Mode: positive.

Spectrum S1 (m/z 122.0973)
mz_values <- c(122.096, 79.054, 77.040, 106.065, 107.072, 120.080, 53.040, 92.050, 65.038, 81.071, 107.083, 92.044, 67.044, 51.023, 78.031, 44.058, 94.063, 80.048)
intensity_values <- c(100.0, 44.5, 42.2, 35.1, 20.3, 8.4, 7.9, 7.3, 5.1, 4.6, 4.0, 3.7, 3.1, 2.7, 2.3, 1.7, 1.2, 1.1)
ann <- c("C8H12N+ precursor", "C6H7+ (C2H5N lost)", "C6H5+ (C2H7N lost)", "C7H8N+ (CH4 lost)", NA, NA, NA, "C6H6N+ (C2H6 lost)", "C5H5+ (C3H7N lost)", "C6H9+ (C2H3N lost)", NA, NA, NA, "C4H3+ (C4H9N lost)", NA, NA, NA, NA)
ID: Ion C8H12N+, likely [M+H]+ of C8H11N; structure open. Class: Pyridines and derivatives. Estimated probability 0.98. It comes off at 355 s.
Structure candidates for C8H11N [M+H]+, most likely first: 2,4,6-Trimethylpyridine, Cc1cc(C)nc(C)c1 28%; 2,3,6-trimethylpyridine, Cc1ccc(C)c(C)n1 6%; 2,3,5-Trimethylpyridine, Cc1cnc(C)c(C)c1 4%; other 62%

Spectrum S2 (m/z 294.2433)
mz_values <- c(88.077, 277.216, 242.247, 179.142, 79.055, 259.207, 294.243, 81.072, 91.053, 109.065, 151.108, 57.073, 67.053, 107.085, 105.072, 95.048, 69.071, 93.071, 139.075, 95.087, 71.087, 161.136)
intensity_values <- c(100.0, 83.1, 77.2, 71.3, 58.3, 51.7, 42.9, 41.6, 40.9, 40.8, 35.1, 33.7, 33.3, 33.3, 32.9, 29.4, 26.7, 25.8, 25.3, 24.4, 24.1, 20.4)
ann <- c(NA, "C18H29O2+ (NH3 lost)", NA, "C12H19O+", "C6H7+", "C18H27O+ (H2O + NH3 lost)", "C18H32NO2+ precursor", NA, "C7H7+", "C7H9O+", NA, NA, "C5H7+", "C8H11+", NA, NA, "C5H9+", "C7H9+", "C8H11O2+", NA, NA, NA)
ID: Ion formula C18H32NO2+; adduct and structure open. Estimated probability 0.98. It comes off at 355 s.

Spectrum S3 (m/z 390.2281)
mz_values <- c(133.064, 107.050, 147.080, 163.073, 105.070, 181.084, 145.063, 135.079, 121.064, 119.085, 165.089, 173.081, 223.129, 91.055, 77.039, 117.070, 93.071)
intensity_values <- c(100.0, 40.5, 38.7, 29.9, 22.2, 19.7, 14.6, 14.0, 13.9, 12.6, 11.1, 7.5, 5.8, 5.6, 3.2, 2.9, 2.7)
ann <- c("C9H9O+", "C7H7O+", "C10H11O+", NA, "C8H9+", NA, NA, "C9H11O+", "C8H9O+", "C9H11+", NA, "C8H13O4+", NA, "C7H7+", NA, NA, NA)
ID: Ion formula C22H32NO5+; adduct and structure open. Estimated probability 0.99. It comes off at 356 s.

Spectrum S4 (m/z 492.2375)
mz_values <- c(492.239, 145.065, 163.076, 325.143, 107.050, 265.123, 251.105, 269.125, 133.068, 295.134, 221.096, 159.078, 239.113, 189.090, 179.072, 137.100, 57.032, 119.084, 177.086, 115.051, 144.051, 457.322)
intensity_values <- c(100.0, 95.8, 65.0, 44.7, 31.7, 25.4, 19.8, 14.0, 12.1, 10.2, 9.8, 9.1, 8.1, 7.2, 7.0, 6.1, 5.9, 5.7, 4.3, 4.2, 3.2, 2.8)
ann <- c("C29H34NO6+ precursor", "C10H9O+", "C10H11O2+", "C20H21O4+", "C7H7O+", "C18H17O2+", NA, "C13H19NO5+•", NA, "C19H19O3+", "C16H13O+", NA, NA, "C12H13O2+", NA, NA, NA, NA, NA, NA, NA, NA)
ID: Ion C29H34NO6+, likely [M+NH4]+ of C29H30O6; structure open. Estimated probability 0.96. It comes off at 363 s.
Structure candidates for C29H30O6 [M+NH4]+, most likely first: CC(c1ccc(OCC2CO2)cc1)(c1ccc(OCC2CO2)cc1)c1ccc(OCC2CO2)cc1 12%; c1cc(OCC2CO2)ccc1Cc1ccc(OCC2CO2)c(Cc2ccc(OCC3CO3)cc2)c1 5%; other 83%

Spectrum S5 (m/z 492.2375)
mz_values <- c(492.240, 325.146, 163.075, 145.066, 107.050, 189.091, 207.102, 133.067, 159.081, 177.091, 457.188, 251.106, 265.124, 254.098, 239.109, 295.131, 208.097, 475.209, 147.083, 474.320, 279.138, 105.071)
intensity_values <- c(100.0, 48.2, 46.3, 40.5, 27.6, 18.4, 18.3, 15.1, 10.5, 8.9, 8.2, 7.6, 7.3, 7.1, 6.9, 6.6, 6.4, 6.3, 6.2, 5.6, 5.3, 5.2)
ann <- c("C29H34NO6+ precursor", "C20H21O4+", "C10H11O2+", "C10H9O+", "C7H7O+", "C12H13O2+", "C12H15O3+", NA, "C11H11O+", "C11H13O2+", NA, "C17H15O2+", "C18H17O2+", "C19H12N+", "C16H15O2+", NA, "C11H14NO3+", "C29H31O6+ (NH3 lost)", NA, NA, "C19H19O2+", "C8H9+")
ID: Ion C29H34NO6+, likely [M+NH4]+ of C29H30O6; structure open. Estimated probability 0.97. It comes off at 365 s.
Structure candidates for C29H30O6 [M+NH4]+, most likely first: CC(c1ccc(OCC2CO2)cc1)(c1ccc(OCC2CO2)cc1)c1ccc(OCC2CO2)cc1 12%; c1cc(OCC2CO2)ccc1Cc1ccc(OCC2CO2)c(Cc2ccc(OCC3CO3)cc2)c1 5%; other 83%

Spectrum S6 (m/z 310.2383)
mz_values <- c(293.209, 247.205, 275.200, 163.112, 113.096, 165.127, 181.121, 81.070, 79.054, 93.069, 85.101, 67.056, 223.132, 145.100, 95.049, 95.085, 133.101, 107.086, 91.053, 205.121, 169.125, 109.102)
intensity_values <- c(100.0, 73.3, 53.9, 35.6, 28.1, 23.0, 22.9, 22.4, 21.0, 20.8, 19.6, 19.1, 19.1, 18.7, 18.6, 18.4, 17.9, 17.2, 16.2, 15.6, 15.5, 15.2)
ann <- c("C18H29O3+ (NH3 lost)", "C17H27O+ (CH5NO2 lost)", "C18H27O2+ (H2O + NH3 lost)", "C11H15O+", "C7H13O+", "C11H17O+", "C11H17O2+", "C6H9+", "C6H7+", "C7H9+", "C6H13+", NA, "C13H19O3+ (C5H13N lost)", "C11H13+", "C6H7O+", "C7H11+", "C10H13+", "C8H11+", "C7H7+", NA, NA, "C8H13+")
ID: Ion formula C18H32NO3+; adduct and structure open. Estimated probability 0.99. It comes off at 369 s.

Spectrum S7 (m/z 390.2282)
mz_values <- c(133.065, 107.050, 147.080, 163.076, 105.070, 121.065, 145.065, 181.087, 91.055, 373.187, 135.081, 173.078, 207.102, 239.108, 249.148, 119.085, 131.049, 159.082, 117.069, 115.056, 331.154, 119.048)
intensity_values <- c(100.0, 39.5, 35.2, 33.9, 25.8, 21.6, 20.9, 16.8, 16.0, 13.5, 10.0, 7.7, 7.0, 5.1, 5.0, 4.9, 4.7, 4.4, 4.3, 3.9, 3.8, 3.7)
ann <- c("C9H9O+", "C7H7O+", "C10H11O+", "C10H11O2+", "C8H9+", "C8H9O+", "C10H9O+", "C10H13O3+", "C7H7+", NA, "C9H11O+", NA, "C12H15O3+", NA, "C15H21O3+", "C9H11+", "C9H7O+", NA, "C9H9+", NA, NA, NA)
ID: Ion formula C22H32NO5+; adduct and structure open. Estimated probability 0.99. It comes off at 369 s.

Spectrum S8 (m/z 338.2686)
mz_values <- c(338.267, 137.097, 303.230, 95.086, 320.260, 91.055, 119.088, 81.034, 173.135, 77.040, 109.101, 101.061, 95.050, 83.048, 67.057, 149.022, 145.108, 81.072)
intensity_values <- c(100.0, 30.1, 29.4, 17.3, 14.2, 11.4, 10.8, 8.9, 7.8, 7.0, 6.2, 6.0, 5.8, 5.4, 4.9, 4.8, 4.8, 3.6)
ann <- c("C20H36NO3+ precursor", "C9H13O+", NA, "C7H11+", "C20H34NO2+ (H2O lost)", "C7H7+", NA, "C5H5O+", NA, "C6H5+", "C8H13+", "C5H9O2+", "C6H7O+", "C5H7O+", NA, NA, NA, NA)
ID: Ion formula C20H36NO3+; adduct and structure open. Estimated probability 0.96. It comes off at 370 s.
Structure candidates, most likely first: 11-[[(E)-3-cyclohexylprop-2-enoyl]amino]undecanoic acid, O=C(O)CCCCCCCCCCNC(=O)C=CC1CCCCC1 as [M+H]+ 8%; 12,15-Epoxy-13,14-dimethyloctadeca-12,14,16-trienoic acid, CC=Cc1oc(CCCCCCCCCCC(=O)O)c(C)c1C as [M+NH4]+ 3%; other 89%

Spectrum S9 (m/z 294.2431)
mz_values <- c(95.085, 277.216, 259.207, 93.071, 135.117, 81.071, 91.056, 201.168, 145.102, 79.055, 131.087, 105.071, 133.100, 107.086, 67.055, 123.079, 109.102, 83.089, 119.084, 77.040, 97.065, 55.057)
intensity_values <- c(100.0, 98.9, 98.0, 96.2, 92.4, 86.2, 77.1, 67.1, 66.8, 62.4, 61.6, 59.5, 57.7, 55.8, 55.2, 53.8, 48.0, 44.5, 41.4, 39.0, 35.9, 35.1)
ann <- c("C7H11+", "C18H29O2+ (NH3 lost)", "C18H27O+ (H2O + NH3 lost)", "C7H9+", "C10H15+", "C6H9+", "C7H7+", NA, "C11H13+", "C6H7+", "C10H11+", "C8H9+", "C10H13+", "C8H11+", "C5H7+", "C8H11O+", "C8H13+", NA, NA, NA, "C6H9O+", NA)
ID: Ion formula C18H32NO2+; adduct and structure open. Estimated probability 1.00. It comes off at 373 s.

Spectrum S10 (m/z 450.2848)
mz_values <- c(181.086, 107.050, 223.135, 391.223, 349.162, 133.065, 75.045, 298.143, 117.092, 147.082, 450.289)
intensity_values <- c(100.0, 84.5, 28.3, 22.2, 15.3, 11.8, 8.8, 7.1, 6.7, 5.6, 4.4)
ann <- c("C10H13O3+", "C7H7O+", "C16H17N+•", NA, "C19H25O6+", "C9H9O+", "C3H7O2+", NA, "C6H13O2+", NA, "C25H40NO6+ precursor")
ID: Ion formula C25H40NO6+; adduct and structure open. Class: Benzene and substituted derivatives. Estimated probability 0.99. It comes off at 374 s.

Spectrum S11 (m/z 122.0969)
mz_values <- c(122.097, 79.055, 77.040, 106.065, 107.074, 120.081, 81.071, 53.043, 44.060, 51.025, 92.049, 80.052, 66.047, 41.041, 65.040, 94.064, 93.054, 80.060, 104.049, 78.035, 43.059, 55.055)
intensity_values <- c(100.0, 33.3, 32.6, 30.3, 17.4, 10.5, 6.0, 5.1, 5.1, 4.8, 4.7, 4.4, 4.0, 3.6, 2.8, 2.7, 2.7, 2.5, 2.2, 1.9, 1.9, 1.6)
ann <- c("C8H12N+ precursor", "C6H7+ (C2H5N lost)", "C6H5+ (C2H7N lost)", "C7H8N+ (CH4 lost)", "C7H9N+•", NA, "C6H9+ (C2H3N lost)", NA, NA, NA, "C6H6N+ (C2H6 lost)", NA, NA, NA, "C5H5+ (C3H7N lost)", NA, NA, NA, NA, NA, NA, "C4H7+ (C4H5N lost)")
ID: Ion C8H12N+, likely [M+H]+ of C8H11N; structure open. Class: Pyridines and derivatives. Estimated probability 0.99. It comes off at 374 s.
Structure candidates for C8H11N [M+H]+, most likely first: 2,4,6-Trimethylpyridine, Cc1cc(C)nc(C)c1 28%; 2,3,6-trimethylpyridine, Cc1ccc(C)c(C)n1 6%; 2,3,5-Trimethylpyridine, Cc1cnc(C)c(C)c1 4%; other 62%

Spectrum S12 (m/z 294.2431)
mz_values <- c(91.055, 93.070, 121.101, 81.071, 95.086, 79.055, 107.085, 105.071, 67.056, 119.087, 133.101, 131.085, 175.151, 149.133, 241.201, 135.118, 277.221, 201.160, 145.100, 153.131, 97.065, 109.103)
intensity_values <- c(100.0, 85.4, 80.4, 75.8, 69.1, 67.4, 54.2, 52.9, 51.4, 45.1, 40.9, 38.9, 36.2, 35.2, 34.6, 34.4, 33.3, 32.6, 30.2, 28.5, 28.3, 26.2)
ann <- c("C7H7+", "C7H9+", "C9H13+", "C6H9+", "C7H11+", "C6H7+", "C8H11+", "C8H9+", NA, NA, "C10H13+", "C10H11+", NA, "C11H17+", NA, "C10H15+", NA, NA, "C11H13+", NA, "C6H9O+", NA)
ID: Ion formula C18H32NO2+; adduct and structure open. Estimated probability 0.97. It comes off at 377 s.

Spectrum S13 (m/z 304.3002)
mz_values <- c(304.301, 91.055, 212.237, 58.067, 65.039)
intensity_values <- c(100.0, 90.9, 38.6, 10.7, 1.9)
ann <- c("C21H38N+ precursor", "C7H7+", "C14H30N+ (C7H8 lost)", NA, NA)
ID: [M]+ of C21H38N: Benzododecinium, CCCCCCCCCCCC[N+](C)(C)Cc1ccccc1, or an isomer much like it. Class: Benzene and substituted derivatives. Estimated probability 0.96. It comes off at 377 s.
Structure candidates for C21H38N [M]+, most likely first: Benzododecinium, CCCCCCCCCCCC[N+](C)(C)Cc1ccccc1 48%; other 52%

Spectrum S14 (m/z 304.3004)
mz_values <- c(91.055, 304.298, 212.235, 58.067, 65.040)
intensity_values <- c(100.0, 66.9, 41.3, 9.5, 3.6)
ann <- c("C7H7+", "C21H38N+ precursor", NA, NA, NA)
ID: [M]+ of C21H38N: Benzododecinium, CCCCCCCCCCCC[N+](C)(C)Cc1ccccc1, or an isomer much like it. Class: Benzene and substituted derivatives. Estimated probability 0.96. It comes off at 377 s.
Structure candidates for C21H38N [M]+, most likely first: Benzododecinium, CCCCCCCCCCCC[N+](C)(C)Cc1ccccc1 48%; other 52%

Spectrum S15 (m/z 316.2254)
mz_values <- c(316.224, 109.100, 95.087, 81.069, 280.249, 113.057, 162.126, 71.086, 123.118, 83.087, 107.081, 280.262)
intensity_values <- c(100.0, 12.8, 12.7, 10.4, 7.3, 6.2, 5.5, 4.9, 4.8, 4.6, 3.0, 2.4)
ann <- c("C18H31NNaO2+ precursor", NA, "C7H11+", NA, NA, "C4H10NaO2+", "C9H17NNa+", "C5H11+", "C9H15+", "C6H11+", NA, NA)
ID: Ion formula C18H31NNaO2+; adduct and structure open. Another ion of the same compound would help confirm this. Estimated probability 0.96. It comes off at 377 s.

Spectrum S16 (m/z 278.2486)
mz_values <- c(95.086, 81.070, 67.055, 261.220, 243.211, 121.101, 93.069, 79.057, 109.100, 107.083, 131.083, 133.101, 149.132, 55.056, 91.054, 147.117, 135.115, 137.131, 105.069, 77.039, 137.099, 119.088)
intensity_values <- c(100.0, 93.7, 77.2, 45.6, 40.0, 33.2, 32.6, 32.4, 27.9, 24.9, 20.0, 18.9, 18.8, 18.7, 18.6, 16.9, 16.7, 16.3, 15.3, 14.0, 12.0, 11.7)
ann <- c("C7H11+", "C6H9+", "C5H7+", "C18H29O+ (NH3 lost)", "C18H27+ (H2O + NH3 lost)", "C9H13+", "C7H9+", NA, NA, NA, NA, "C10H13+", "C11H17+", NA, "C7H7+", "C11H15+", NA, NA, "C8H9+", "C6H5+", NA, NA)
ID: Ion formula C18H32NO+; adduct and structure open. Estimated probability 0.98. It comes off at 379 s.

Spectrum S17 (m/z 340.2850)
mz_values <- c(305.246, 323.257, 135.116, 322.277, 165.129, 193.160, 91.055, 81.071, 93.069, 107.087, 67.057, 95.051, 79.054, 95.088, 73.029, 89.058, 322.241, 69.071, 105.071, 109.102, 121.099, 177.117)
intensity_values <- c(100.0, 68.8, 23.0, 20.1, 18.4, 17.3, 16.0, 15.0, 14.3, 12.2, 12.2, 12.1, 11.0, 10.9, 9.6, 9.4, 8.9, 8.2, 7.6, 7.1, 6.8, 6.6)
ann <- c("C20H33O2+ (H2O + NH3 lost)", "C20H35O3+ (NH3 lost)", "C10H15+", "C20H36NO2+ (H2O lost)", "C11H17O+", NA, "C7H7+", "C6H9+", "C7H9+", NA, NA, NA, "C6H7+", NA, "C3H5O2+", NA, NA, "C5H9+", NA, "C8H13+", NA, NA)
ID: Ion formula C20H38NO3+; adduct and structure open. Estimated probability 1.00. It comes off at 379 s.

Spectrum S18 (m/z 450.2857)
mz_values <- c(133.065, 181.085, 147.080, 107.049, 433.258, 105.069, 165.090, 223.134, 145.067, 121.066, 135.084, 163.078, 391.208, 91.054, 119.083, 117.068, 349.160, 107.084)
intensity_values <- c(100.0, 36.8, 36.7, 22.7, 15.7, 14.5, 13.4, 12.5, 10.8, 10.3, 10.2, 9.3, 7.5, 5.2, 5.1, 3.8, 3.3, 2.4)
ann <- c("C9H9O+", NA, "C10H11O+", "C7H7O+", "C25H37O6+ (NH3 lost)", "C8H9+", "C10H13O2+", "C13H19O3+", NA, "C8H9O+", NA, NA, NA, "C7H7+", NA, NA, NA, NA)
ID: Ion C25H40NO6+, likely [M+NH4]+ of C25H36O6; structure open. Class: Benzene and substituted derivatives. Estimated probability 0.99. It comes off at 381 s.

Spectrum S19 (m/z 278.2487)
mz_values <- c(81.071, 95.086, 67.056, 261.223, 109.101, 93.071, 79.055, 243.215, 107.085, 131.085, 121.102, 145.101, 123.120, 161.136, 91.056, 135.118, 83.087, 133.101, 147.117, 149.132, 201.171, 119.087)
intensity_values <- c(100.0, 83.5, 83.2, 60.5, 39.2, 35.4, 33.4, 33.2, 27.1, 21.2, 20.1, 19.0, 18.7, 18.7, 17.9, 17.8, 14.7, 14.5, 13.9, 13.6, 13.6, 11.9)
ann <- c("C6H9+", "C7H11+", NA, "C18H29O+ (NH3 lost)", "C8H13+", "C7H9+", "C6H7+", NA, "C8H11+", "C10H11+", "C9H13+", "C11H13+", NA, NA, NA, NA, "C6H11+", "C10H13+", "C11H15+", "C11H17+", NA, "C9H11+")
ID: Ion formula C18H32NO+; adduct and structure open. Class: Fatty Acyls. Estimated probability 0.98. It comes off at 382 s.

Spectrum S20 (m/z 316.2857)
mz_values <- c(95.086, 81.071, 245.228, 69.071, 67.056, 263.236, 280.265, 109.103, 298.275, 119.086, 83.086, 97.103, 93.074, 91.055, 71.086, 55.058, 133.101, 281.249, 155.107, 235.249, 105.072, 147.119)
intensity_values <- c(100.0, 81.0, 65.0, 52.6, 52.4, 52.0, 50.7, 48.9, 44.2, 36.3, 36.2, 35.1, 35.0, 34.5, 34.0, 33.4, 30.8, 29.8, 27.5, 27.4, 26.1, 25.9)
ann <- c("C7H11+", NA, "C18H29+ (H9NO3 lost)", "C5H9+", NA, "C18H31O+ (2 H2O + NH3 lost)", "C18H34NO+ (2 H2O lost)", NA, "C18H36NO2+ (H2O lost)", "C9H11+", "C6H11+", NA, NA, "C7H7+", "C5H11+", NA, "C10H13+", "C18H33O2+ (H2O + NH3 lost)", "C9H15O2+", NA, NA, NA)
ID: Ion formula C18H38NO3+; adduct and structure open. Estimated probability 1.00. It comes off at 383 s.

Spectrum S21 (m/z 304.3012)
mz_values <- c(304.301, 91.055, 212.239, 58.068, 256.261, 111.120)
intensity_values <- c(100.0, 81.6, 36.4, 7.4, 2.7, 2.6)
ann <- c("C21H38N+ precursor", "C7H7+", "C14H30N+ (C7H8 lost)", NA, NA, NA)
ID: [M]+ of C21H38N: Benzododecinium, CCCCCCCCCCCC[N+](C)(C)Cc1ccccc1, or an isomer much like it. Class: Benzene and substituted derivatives. Estimated probability 0.95. It comes off at 383 s.
Structure candidates for C21H38N [M]+, most likely first: Benzododecinium, CCCCCCCCCCCC[N+](C)(C)Cc1ccccc1 48%; other 52%

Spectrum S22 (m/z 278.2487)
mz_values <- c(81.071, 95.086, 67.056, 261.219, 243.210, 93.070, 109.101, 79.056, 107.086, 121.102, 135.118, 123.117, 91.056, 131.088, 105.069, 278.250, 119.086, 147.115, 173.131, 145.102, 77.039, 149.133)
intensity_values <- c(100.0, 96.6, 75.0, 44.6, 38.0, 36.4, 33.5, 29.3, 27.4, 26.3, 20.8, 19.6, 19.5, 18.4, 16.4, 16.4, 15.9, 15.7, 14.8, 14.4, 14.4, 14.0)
ann <- c("C6H9+", "C7H11+", NA, NA, "C18H27+ (H2O + NH3 lost)", "C7H9+", "C8H13+", NA, "C8H11+", "C9H13+", "C10H15+", "C9H15+", "C7H7+", NA, "C8H9+", "C18H32NO+ precursor", "C9H11+", NA, NA, "C11H13+", "C6H5+", "C11H17+")
ID: Ion formula C18H32NO+; adduct and structure open. Class: Fatty Acyls. Estimated probability 0.98. It comes off at 384 s.

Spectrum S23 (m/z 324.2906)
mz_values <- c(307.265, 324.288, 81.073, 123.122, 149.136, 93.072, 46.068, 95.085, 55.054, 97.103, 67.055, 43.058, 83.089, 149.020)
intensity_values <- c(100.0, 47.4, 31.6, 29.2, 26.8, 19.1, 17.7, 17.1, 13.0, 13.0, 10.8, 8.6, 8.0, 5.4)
ann <- c("C20H35O2+ (NH3 lost)", "C20H38NO2+ precursor", NA, NA, NA, NA, NA, "C7H11+", "C4H7+", NA, "C5H7+", NA, NA, NA)
ID: Ion formula C20H38NO2+; adduct and structure open. Estimated probability 0.96. It comes off at 384 s.

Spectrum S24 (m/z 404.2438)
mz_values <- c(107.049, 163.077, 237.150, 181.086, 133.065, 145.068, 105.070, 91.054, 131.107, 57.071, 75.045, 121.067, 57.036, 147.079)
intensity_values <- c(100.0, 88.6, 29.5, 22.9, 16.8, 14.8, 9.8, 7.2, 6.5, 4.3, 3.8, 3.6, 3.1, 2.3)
ann <- c("C7H7O+", "C10H11O2+", "C14H21O3+", "C10H13O3+", "C9H9O+", NA, "C8H9+", "C7H7+", "C7H15O2+", "C4H9+", NA, NA, NA, NA)
ID: Ion formula C23H34NO5+; adduct and structure open. Estimated probability 0.98. It comes off at 386 s.

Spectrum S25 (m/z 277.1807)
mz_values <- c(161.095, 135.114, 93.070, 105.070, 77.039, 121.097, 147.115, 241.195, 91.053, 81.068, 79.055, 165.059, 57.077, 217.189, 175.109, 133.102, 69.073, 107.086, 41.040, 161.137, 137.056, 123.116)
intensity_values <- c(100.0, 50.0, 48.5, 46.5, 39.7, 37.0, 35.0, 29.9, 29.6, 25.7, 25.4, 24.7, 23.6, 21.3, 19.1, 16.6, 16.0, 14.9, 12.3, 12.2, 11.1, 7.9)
ann <- c("C11H13O+", NA, "C7H9+", "C8H9+", "C6H5+", NA, NA, NA, "C7H7+", NA, "C6H7+", NA, NA, NA, NA, "C10H13+", NA, "C8H11+", NA, NA, NA, "C9H15+")
ID: Ion formula C17H25O3+; adduct and structure open. Estimated probability 0.93. It comes off at 394 s.

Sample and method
MS platform: TripleTOF 5600
Method: positive mode, TripleTOF 5600
Run type: pooled QC
Study: Nitrogen deposition soil samples
